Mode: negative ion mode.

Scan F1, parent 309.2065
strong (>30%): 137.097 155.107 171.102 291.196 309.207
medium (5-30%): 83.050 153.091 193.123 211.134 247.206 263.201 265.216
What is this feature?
Peaks explained: 291.196 C18H27O3-, 171.102 C9H15O3-, 155.107 C9H15O2-. Ion formula C18H29O4-; adduct and structure open. Class: Fatty Acyls. (p = 1.00). Retention time: 328 s. Energy setting: 30.

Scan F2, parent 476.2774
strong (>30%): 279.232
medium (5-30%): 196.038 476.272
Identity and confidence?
Fragments are those of a lysophosphatidylethanolamine. Mass fits LPE 18:2, C23H44NO7P, as [M-H]-. Retention time: 329 s. Energy setting: 30.

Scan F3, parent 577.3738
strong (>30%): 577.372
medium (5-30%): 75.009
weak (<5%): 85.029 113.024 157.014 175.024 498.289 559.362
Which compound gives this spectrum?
C33H53O8-; most likely C33H54O8 as [M-H]-. No structure assigned. Class: Steroids and steroid derivatives. (p = 0.96). Retention time: 330 s. Energy setting: 30.
Chance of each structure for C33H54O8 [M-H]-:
CC(C)CC(=O)CC(C)C1CCC2C3CCC4CC(OC5OC(C(=O)O)C(O)C(O)C5O)CCC4(C)C3CCC12C 5%
CC(CCCC(C)(C)O)C1CCC2C3CC=C4CC(OC5OC(C(=O)O)C(O)C(O)C5O)CCC4(C)C3CCC12C (in silico) 5%
not listed 90%

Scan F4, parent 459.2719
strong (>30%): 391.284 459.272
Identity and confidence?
Ion formula C25H40NaO6-; adduct and structure open. This ion alone may not settle the call. (p = 0.98). Retention time: 330 s. Energy setting: 30.

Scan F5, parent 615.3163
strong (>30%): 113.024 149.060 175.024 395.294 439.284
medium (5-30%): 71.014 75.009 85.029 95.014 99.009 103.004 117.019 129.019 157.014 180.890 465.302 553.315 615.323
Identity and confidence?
Ion formula C34H47O10-; adduct and structure open. (p = 0.99). Retention time: 334 s. Energy setting: 30.

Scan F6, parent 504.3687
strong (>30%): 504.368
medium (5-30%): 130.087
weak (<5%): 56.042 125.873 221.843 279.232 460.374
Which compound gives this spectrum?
Main product ions: 279.232 C18H31O2-, 130.087 C6H12NO2-. C30H50NO5-; most likely C30H51NO5 as [M-H]-. No structure assigned. Class: Steroids and steroid derivatives. (p = 0.99). Retention time: 334 s. Energy setting: 30.
Chance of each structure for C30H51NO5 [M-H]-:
leucinodeoxycholic acid, CC(C)CC(NC(=O)CCC(C)C1CCC2C3CCC4CC(O)CCC4(C)C3CC(O)C12C)C(=O)O 6%
CC(CCC(=O)NCCCCCC(=O)O)C1CCC2C3C(O)CC4CC(O)CCC4(C)C3CCC12C 5%
Leucine conjugated chenodeoxycholic acid, CC(C)CC(NC(=O)CCC(C)C1CCC2C3C(O)CC4CC(O)CCC4(C)C3CCC12C)C(=O)O 4%
CC(C)CC(NC(=O)CCC(C)C1CCC2C3CC(O)C4CC(O)CCC4(C)C3CCC12C)C(=O)O (in silico) 3%
not listed 82%

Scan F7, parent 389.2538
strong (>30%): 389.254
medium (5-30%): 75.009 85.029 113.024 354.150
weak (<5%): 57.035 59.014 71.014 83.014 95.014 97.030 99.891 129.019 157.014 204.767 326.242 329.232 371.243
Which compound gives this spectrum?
Ion formula C20H37O7-; adduct and structure open. Class: Fatty Acyls. (p = 0.99). Retention time: 335 s. Energy setting: 30.

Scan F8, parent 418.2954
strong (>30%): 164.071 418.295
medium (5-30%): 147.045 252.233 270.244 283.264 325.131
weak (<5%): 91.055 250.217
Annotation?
C25H40NO4-; most likely C25H41NO4 as [M-H]-. No structure assigned. Class: Carboxylic acids and derivatives. (p = 0.98). Retention time: 336 s. Energy setting: 30.

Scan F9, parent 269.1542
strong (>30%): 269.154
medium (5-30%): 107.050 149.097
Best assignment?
C18H21O2-; most likely C18H22O2 as [M-H]-. No structure assigned. Class: Benzene and substituted derivatives. (p = 1.00). Retention time: 336 s. Energy setting: 30.

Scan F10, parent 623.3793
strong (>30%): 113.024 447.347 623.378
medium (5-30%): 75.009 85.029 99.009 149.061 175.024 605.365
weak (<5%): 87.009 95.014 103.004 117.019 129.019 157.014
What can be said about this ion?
Fragments: 447.347 C28H47O4-, 175.024 C6H7O6-, 113.024 C5H5O3-. Ion formula C34H55O10-; adduct and structure open. (p = 0.98). Retention time: 336 s. Energy setting: 30.

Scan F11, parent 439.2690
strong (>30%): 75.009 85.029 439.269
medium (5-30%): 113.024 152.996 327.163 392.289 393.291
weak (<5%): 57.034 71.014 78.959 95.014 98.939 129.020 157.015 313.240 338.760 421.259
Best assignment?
Main product ions: 421.259 C24H37O6-, 113.024 C5H5O3-, 85.029 C4H5O2-, 75.009 C2H3O3-, 71.014 C3H3O2-, 57.034 C3H5O-. C24H39O7-; most likely C24H40O7 as [M-H]-. No structure assigned. (p = 0.95). Retention time: 337 s. Energy setting: 30.

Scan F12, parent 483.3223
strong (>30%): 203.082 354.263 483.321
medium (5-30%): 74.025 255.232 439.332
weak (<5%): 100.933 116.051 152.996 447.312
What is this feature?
C29H43N2O4-; most likely C29H44N2O4 as [M-H]-. No structure assigned. Class: Carboxylic acids and derivatives. (p = 0.99). Retention time: 338 s. Energy setting: 30.

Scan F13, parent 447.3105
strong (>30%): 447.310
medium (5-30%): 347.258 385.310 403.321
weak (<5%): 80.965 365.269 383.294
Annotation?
Ion formula C27H43O5-; adduct and structure open. Class: Steroids and steroid derivatives. (p = 1.00). Retention time: 338 s. Energy setting: 30.

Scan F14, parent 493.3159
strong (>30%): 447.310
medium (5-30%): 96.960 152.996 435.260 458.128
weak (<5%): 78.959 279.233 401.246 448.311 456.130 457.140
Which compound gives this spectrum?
Ion formula C28H45O7-; adduct and structure open. Class: Steroids and steroid derivatives. (p = 0.96). Retention time: 339 s. Energy setting: 30.

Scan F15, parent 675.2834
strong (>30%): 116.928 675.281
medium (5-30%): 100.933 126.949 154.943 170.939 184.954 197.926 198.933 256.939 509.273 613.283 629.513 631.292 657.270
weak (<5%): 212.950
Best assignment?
Unassigned. Retention time: 340 s. Energy setting: 30.

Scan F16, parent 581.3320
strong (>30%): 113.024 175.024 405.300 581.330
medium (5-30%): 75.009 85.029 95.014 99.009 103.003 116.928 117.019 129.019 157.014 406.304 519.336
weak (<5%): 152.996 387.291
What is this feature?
Peaks explained: 405.300 C25H41O4-, 175.024 C6H7O6-, 113.024 C5H5O3-, 85.029 C4H5O2-. Ion formula C31H49O10-; adduct and structure open. (p = 0.99). Retention time: 340 s. Energy setting: 30.

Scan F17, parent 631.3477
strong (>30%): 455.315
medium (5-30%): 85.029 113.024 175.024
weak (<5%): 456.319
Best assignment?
Main product ions: 455.315 C29H43O4-, 113.024 C5H5O3-. Ion formula C35H51O10-; adduct and structure open. (p = 0.97). Retention time: 341 s. Energy setting: 30.

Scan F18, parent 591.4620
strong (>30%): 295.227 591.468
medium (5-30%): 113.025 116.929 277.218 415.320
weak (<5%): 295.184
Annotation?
Assigned ions: 415.320 C27H43O3-, 295.227 C18H31O3-, 113.025 C5H5O3-. Ion formula C36H63O6-; adduct and structure open. Class: Fatty Acyls. (p = 1.00). Retention time: 342 s. Energy setting: 30.

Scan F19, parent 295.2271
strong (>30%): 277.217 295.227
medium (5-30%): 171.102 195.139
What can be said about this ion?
Ion formula C18H31O3-; adduct and structure open. Class: Fatty Acyls. Possibly formed in the source. (p = 1.00). Retention time: 342 s. Energy setting: 30.

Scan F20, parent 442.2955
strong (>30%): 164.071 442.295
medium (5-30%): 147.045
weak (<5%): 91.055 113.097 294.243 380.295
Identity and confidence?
Fragments: 294.243 C18H32NO2-, 164.071 C9H10NO2-, 147.045 C9H7O2-, 91.055 C7H7-. C27H40NO4-; most likely C27H41NO4 as [M-H]-. No structure assigned. Class: Carboxylic acids and derivatives. (p = 0.98). Retention time: 342 s. Energy setting: 30.

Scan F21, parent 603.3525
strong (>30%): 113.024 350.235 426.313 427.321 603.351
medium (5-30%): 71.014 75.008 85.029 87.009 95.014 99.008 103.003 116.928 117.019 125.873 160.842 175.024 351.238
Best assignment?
C34H51O9-; most likely C34H52O9 as [M-H]-. No structure assigned. (p = 0.93). Retention time: 343 s. Energy setting: 30.

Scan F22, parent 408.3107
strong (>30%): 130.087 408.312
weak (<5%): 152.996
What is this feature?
C24H42NO4-; most likely C24H43NO4 as [M-H]-. No structure assigned. Class: Carboxylic acids and derivatives. (p = 0.98). Retention time: 343 s. Energy setting: 30.

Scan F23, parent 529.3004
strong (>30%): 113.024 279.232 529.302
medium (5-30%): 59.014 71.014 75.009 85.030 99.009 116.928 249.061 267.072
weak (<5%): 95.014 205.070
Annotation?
Ion formula C27H45O10-; adduct and structure open. Class: Fatty Acyls. (p = 1.00). Retention time: 343 s. Energy setting: 30.

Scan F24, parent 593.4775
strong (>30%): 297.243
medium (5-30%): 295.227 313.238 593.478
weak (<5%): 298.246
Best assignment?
Ion formula C36H65O6-; adduct and structure open. Class: Fatty Acyls. (p = 1.00). Retention time: 345 s. Energy setting: 30.

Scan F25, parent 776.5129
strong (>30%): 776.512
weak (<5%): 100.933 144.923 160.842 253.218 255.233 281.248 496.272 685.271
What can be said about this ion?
Not annotated. Retention time: 345 s. Energy setting: 30.

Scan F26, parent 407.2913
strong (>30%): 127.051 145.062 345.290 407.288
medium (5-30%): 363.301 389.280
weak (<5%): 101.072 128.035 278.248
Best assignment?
Ion formula C23H39N2O4-; adduct and structure open. Class: Carboxylic acids and derivatives. (p = 1.00). Retention time: 346 s. Energy setting: 30.

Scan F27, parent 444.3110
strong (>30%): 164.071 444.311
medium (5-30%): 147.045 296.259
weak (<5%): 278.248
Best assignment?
Main product ions: 296.259 C18H34NO2-, 278.248 C18H32NO-, 164.071 C9H10NO2-, 147.045 C9H7O2-. C27H42NO4-; most likely C27H43NO4 as [M-H]-. No structure assigned. Class: Carboxylic acids and derivatives. (p = 0.99). Retention time: 346 s. Energy setting: 30.

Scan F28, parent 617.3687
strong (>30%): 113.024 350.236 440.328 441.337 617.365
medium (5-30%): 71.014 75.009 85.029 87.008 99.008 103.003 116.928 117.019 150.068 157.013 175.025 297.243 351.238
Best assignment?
Fragments: 441.337 C29H45O3-, 175.025 C6H7O6-, 113.024 C5H5O3-, 85.029 C4H5O2-. C35H53O9-; most likely C35H54O9 as [M-H]-. No structure assigned. (p = 0.91). Retention time: 346 s. Energy setting: 30.

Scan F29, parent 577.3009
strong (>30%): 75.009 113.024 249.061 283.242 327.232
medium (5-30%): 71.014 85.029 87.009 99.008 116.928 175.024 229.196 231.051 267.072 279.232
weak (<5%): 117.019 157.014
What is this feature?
Ion formula C31H45O10-; adduct and structure open. (p = 0.93). Retention time: 346 s. Energy setting: 30.

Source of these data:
Source: Mus musculus
Acquired on: Thermo Orbitrap Exploris 120
Dose: 24 mg/kg
Treatment: sodium fluoride (gavage)
Extract: 80% methanol-water
Strain: C57BL/6J
Material: ileal contents
Time: 8 weeks
Data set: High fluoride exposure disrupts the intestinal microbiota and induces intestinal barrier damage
